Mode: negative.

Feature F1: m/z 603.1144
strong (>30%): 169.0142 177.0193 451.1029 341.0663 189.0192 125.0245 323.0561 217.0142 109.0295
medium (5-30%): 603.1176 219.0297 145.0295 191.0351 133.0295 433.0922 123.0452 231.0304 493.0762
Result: Likely formula C31H24O13 ([M-H]-, ion C31H23O13-). Confidence 1.00. Collision energy 27.5.
Peaks: 109.0295 = C6H5O2-; 123.0452 = C7H7O2-; 125.0245 = C6H5O3-; 133.0295 = C8H5O2-; 145.0295 = C9H5O2-; 169.0142 = C7H5O5-; 177.0193 = C9H5O4-; 191.0351 = C10H7O4-; 219.0297 = C11H7O5-; 231.0304 = C12H7O5-; 323.0561 = C18H11O6-; 341.0663 = C18H13O7-; 433.0922 = C24H17O8- (C7H6O5 lost); 451.1029 = C24H19O9- (C7H4O4 lost); 493.0762 = C25H17O11- (C6H6O2 lost); 603.1176 = C31H23O13- (precursor)

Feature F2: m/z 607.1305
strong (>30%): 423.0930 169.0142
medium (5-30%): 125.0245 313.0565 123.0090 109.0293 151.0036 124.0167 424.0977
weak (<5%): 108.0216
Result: Ion formula C27H27O16-; adduct and structure open. Confidence 0.98. Collision energy 27.5.
Peaks: 109.0293 = C6H5O2-; 125.0245 = C6H5O3-; 169.0142 = C7H5O5-; 313.0565 = C13H13O9-; 423.0930 = C19H19O11- (C8H8O5 lost)

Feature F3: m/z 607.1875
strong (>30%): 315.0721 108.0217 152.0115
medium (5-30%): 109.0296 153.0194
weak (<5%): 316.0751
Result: Tentative composition C25H35O17-. Confidence 0.61. Collision energy 27.5.
Peaks: 108.0217 = C6H4O2-•; 109.0296 = C6H5O2-; 152.0115 = C7H4O4-•; 153.0194 = C7H5O4-; 315.0721 = C13H15O9-

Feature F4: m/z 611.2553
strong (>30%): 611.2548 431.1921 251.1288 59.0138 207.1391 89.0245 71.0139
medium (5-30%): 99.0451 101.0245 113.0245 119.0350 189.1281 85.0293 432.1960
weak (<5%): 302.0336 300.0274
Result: Likely formula C26H44O16 ([M-H]-, ion C26H43O16-). Confidence 0.92. Collision energy 27.5.
Peaks: 59.0138 = C2H3O2-; 71.0139 = C3H3O2-; 85.0293 = C4H5O2-; 89.0245 = C3H5O3-; 99.0451 = C5H7O2-; 101.0245 = C4H5O3-; 113.0245 = C5H5O3-; 119.0350 = C4H7O4-; 189.1281 = C13H17O-; 207.1391 = C13H19O2-; 251.1288 = C14H19O4-; 431.1921 = C20H31O10- (C6H12O6 lost); 611.2548 = C26H43O16- (precursor)

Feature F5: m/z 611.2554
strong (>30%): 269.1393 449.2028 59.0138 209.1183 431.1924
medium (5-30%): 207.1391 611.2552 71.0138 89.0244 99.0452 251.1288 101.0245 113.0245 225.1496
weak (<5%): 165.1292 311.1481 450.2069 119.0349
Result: Ion formula C26H43O16-; adduct and structure open. Confidence 0.98. Collision energy 27.5.
Peaks: 59.0138 = C2H3O2-; 71.0138 = C3H3O2-; 89.0244 = C3H5O3-; 99.0452 = C5H7O2-; 101.0245 = C4H5O3-; 113.0245 = C5H5O3-; 119.0349 = C4H7O4-; 165.1292 = C11H17O-; 207.1391 = C13H19O2-; 209.1183 = C12H17O3-; 225.1496 = C13H21O3-; 251.1288 = C14H19O4-; 269.1393 = C14H21O5-; 431.1924 = C20H31O10- (C6H12O6 lost); 449.2028 = C20H33O11- (C6H10O5 lost); 611.2552 = C26H43O16- (precursor)

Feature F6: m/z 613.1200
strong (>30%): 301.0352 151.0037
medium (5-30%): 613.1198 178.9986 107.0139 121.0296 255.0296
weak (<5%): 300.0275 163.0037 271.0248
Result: Likely formula C29H26O15 ([M-H]-, ion C29H25O15-). Confidence 0.99. Collision energy 27.5.
Peaks: 121.0296 = C7H5O2-; 301.0352 = C15H9O7-; 613.1198 = C29H25O15- (precursor)

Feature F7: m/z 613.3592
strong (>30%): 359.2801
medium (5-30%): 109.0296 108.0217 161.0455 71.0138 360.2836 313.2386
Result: Tentative composition C32H53O11-. Confidence 0.65. Collision energy 27.5.
Peaks: 71.0138 = C3H3O2-; 108.0217 = C6H4O2-•; 109.0296 = C6H5O2-; 161.0455 = C6H9O5-; 313.2386 = C18H33O4-; 359.2801 = C20H39O5-

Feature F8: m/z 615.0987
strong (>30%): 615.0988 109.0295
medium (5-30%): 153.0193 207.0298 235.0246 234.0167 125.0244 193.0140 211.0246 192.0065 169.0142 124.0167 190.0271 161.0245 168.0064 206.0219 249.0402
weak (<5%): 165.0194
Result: Likely formula C28H24O16 ([M-H]-, ion C28H23O16-). Confidence 1.00. Collision energy 27.5.
Peaks: 109.0295 = C6H5O2-; 124.0167 = C6H4O3-•; 125.0244 = C6H5O3-; 153.0193 = C7H5O4-; 161.0245 = C9H5O3-; 165.0194 = C8H5O4-; 168.0064 = C7H4O5-•; 169.0142 = C7H5O5-; 190.0271 = C10H6O4-•; 193.0140 = C9H5O5-; 206.0219 = C10H6O5-•; 207.0298 = C10H7O5-; 211.0246 = C9H7O6-; 234.0167 = C11H6O6-•; 235.0246 = C11H7O6-; 249.0402 = C12H9O6-; 615.0988 = C28H23O16- (precursor)

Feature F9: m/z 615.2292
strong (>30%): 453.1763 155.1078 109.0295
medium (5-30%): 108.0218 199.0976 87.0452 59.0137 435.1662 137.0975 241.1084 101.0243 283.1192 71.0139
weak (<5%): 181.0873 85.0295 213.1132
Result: Likely formula C28H40O15 ([M-H]-, ion C28H39O15-). Confidence 0.99. Collision energy 27.5.
Peaks: 59.0137 = C2H3O2-; 71.0139 = C3H3O2-; 85.0295 = C4H5O2-; 87.0452 = C4H7O2-; 101.0243 = C4H5O3-; 108.0218 = C6H4O2-•; 109.0295 = C6H5O2-; 137.0975 = C9H13O-; 155.1078 = C9H15O2-; 181.0873 = C10H13O3-; 199.0976 = C10H15O4-; 213.1132 = C11H17O4-; 241.1084 = C12H17O5-; 283.1192 = C14H19O6-; 435.1662 = C22H27O9- (C6H12O6 lost); 453.1763 = C22H29O10- (C6H10O5 lost)

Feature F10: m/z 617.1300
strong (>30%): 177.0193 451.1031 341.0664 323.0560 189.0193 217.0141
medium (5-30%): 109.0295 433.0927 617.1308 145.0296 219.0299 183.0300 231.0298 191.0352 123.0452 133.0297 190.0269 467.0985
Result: Likely formula C32H26O13 ([M-H]-, ion C32H25O13-). Confidence 1.00. Collision energy 27.5.
Peaks: 109.0295 = C6H5O2-; 123.0452 = C7H7O2-; 133.0297 = C8H5O2-; 145.0296 = C9H5O2-; 177.0193 = C9H5O4-; 183.0300 = C8H7O5-; 191.0352 = C10H7O4-; 219.0299 = C11H7O5-; 231.0298 = C12H7O5-; 323.0560 = C18H11O6-; 341.0664 = C18H13O7-; 433.0927 = C24H17O8- (C8H8O5 lost); 451.1031 = C24H19O9- (C8H6O4 lost); 467.0985 = C24H19O10- (C8H6O3 lost); 617.1308 = C32H25O13- (precursor)

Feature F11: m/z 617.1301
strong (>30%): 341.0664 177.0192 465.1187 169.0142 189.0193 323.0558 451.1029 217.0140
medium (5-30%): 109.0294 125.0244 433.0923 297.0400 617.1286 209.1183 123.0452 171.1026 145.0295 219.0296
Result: Likely formula C32H26O13 ([M-H]-, ion C32H25O13-). Confidence 0.97. Collision energy 27.5.
Peaks: 109.0294 = C6H5O2-; 123.0452 = C7H7O2-; 125.0244 = C6H5O3-; 145.0295 = C9H5O2-; 169.0142 = C7H5O5-; 177.0192 = C9H5O4-; 219.0296 = C11H7O5-; 297.0400 = C16H9O6-; 323.0558 = C18H11O6-; 341.0664 = C18H13O7-; 433.0923 = C24H17O8- (C8H8O5 lost); 451.1029 = C24H19O9- (C8H6O4 lost); 465.1187 = C25H21O9- (C7H4O4 lost); 617.1286 = C32H25O13- (precursor)

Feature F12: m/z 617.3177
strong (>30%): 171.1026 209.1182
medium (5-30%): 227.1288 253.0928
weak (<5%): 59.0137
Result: Ion formula C30H49O13-; adduct and structure open. Likely class: Fatty Acyls. Confidence 0.96. Collision energy 27.5.
Peaks: 59.0137 = C2H3O2-; 171.1026 = C9H15O3-; 209.1182 = C12H17O3-; 227.1288 = C12H19O4-; 253.0928 = C9H17O8-

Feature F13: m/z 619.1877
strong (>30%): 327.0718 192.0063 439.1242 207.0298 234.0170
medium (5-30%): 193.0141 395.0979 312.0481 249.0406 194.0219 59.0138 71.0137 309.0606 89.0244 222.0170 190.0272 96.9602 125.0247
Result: Tentative composition C26H35O17-. Confidence 0.76. Collision energy 27.5.
Peaks: 59.0138 = C2H3O2-; 71.0137 = C3H3O2-; 89.0244 = C3H5O3-; 125.0247 = C6H5O3-; 193.0141 = C9H5O5-; 194.0219 = C9H6O5-•; 207.0298 = C10H7O5-; 234.0170 = C11H6O6-•; 249.0406 = C12H9O6-; 309.0606 = C14H13O8-; 312.0481 = C13H12O9-•; 327.0718 = C14H15O9-; 395.0979 = C18H19O10-; 439.1242 = C20H23O11- (C6H12O6 lost)

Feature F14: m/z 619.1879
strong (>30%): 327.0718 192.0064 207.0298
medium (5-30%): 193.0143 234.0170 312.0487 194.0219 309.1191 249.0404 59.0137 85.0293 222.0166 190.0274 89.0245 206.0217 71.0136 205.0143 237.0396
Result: Tentative composition C26H35O17-. Confidence 0.76. Collision energy 27.5.
Peaks: 59.0137 = C2H3O2-; 71.0136 = C3H3O2-; 85.0293 = C4H5O2-; 89.0245 = C3H5O3-; 193.0143 = C9H5O5-; 194.0219 = C9H6O5-•; 207.0298 = C10H7O5-; 234.0170 = C11H6O6-•; 237.0396 = C11H9O6-; 249.0404 = C12H9O6-; 309.1191 = C12H21O9-; 312.0487 = C13H12O9-•; 327.0718 = C14H15O9-

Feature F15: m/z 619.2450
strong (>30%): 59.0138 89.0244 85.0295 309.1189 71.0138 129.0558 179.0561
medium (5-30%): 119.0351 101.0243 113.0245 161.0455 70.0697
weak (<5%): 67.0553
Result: Ion formula C24H43O18-; adduct and structure open. Confidence 1.00. Collision energy 27.5.
Peaks: 59.0138 = C2H3O2-; 67.0553 = C5H7-; 71.0138 = C3H3O2-; 85.0295 = C4H5O2-; 89.0244 = C3H5O3-; 101.0243 = C4H5O3-; 113.0245 = C5H5O3-; 119.0351 = C4H7O4-; 129.0558 = C6H9O3-; 161.0455 = C6H9O5-; 179.0561 = C6H11O6-; 309.1189 = C12H21O9-

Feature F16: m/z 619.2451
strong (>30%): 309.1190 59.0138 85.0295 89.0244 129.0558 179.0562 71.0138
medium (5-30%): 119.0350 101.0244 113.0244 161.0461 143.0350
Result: Ion formula C24H43O18-; adduct and structure open. Confidence 1.00. Collision energy 27.5.
Peaks: 59.0138 = C2H3O2-; 71.0138 = C3H3O2-; 85.0295 = C4H5O2-; 89.0244 = C3H5O3-; 101.0244 = C4H5O3-; 113.0244 = C5H5O3-; 119.0350 = C4H7O4-; 129.0558 = C6H9O3-; 143.0350 = C6H7O4-; 161.0461 = C6H9O5-; 179.0562 = C6H11O6-; 309.1190 = C12H21O9-

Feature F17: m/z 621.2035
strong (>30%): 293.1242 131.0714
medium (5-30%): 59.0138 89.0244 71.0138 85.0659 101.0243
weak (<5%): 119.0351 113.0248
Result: Ion formula C26H37O17-; adduct and structure open. Confidence 0.96. Collision energy 27.5.
Peaks: 59.0138 = C2H3O2-; 71.0138 = C3H3O2-; 85.0659 = C5H9O-; 89.0244 = C3H5O3-; 101.0243 = C4H5O3-; 113.0248 = C5H5O3-; 119.0351 = C4H7O4-; 131.0714 = C6H11O3-; 293.1242 = C12H21O8-

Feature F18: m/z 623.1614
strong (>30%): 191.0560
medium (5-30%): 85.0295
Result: Likely formula C28H32O16 ([M-H]-, ion C28H31O16-). Confidence 0.70. Collision energy 27.5.
Peaks: 85.0295 = C4H5O2-; 191.0560 = C7H11O6-

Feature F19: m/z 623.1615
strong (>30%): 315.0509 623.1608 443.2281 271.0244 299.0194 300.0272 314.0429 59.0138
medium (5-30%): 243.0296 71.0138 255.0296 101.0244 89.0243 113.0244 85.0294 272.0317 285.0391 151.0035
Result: isorhamnetin-3-O-rutinoside, COc1cc(-c2oc3cc(O)cc(O)c3c(=O)c2OC2OC(COC3OC(C)C(O)C(O)C3O)C(O)C(O)C2O)ccc1O or a close isomer (C28H32O16, [M-H]-). Confidence 0.96. Collision energy 27.5.
Peaks: 59.0138 = C2H3O2-; 71.0138 = C3H3O2-; 85.0294 = C4H5O2-; 89.0243 = C3H5O3-; 101.0244 = C4H5O3-; 113.0244 = C5H5O3-; 243.0296 = C13H7O5-; 300.0272 = C15H8O7-•; 314.0429 = C16H10O7-•; 315.0509 = C16H11O7-; 623.1608 = C28H31O16- (precursor)
Ranked candidates for C28H32O16 [M-H]-: 0.48 isorhamnetin-3-O-rutinoside, COc1cc(-c2oc3cc(O)cc(O)c3c(=O)c2OC2OC(COC3OC(C)C(O)C(O)C3O)C(O)C(O)C2O)ccc1O; 0.08 Isorhamnetin 3-O-neohesperidoside, COc1cc(-c2oc3cc(O)cc(O)c3c(=O)c2OC2OC(CO)C(O)C(O)C2OC2OC(C)C(O)C(O)C2O)ccc1O; 0.05 COc1cc(-c2oc3cc(O)cc(O)c3c(=O)c2OC2OC(CO)C(OC3OC(C)C(O)C(O)C3O)C(O)C2O)ccc1O; 0.39 none of these

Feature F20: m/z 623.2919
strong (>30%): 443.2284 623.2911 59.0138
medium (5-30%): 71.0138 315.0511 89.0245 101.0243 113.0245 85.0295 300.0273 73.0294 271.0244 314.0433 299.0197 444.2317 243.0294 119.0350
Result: Tentative composition C28H47O15-. Confidence 0.78. Collision energy 27.5.
Peaks: 59.0138 = C2H3O2-; 71.0138 = C3H3O2-; 73.0294 = C3H5O2-; 85.0295 = C4H5O2-; 89.0245 = C3H5O3-; 101.0243 = C4H5O3-; 113.0245 = C5H5O3-; 119.0350 = C4H7O4-; 243.0294 = C13H7O5-; 300.0273 = C15H8O7-•; 315.0511 = C16H11O7-; 443.2284 = C22H35O9- (C6H12O6 lost); 623.2911 = C28H47O15- (precursor)

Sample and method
Source given for the study: Bergenia purpurascens
MS platform: Q Exactive
Project: Reference metabolome of Bergenia purpurascens, several tissues, redundant spectra removed
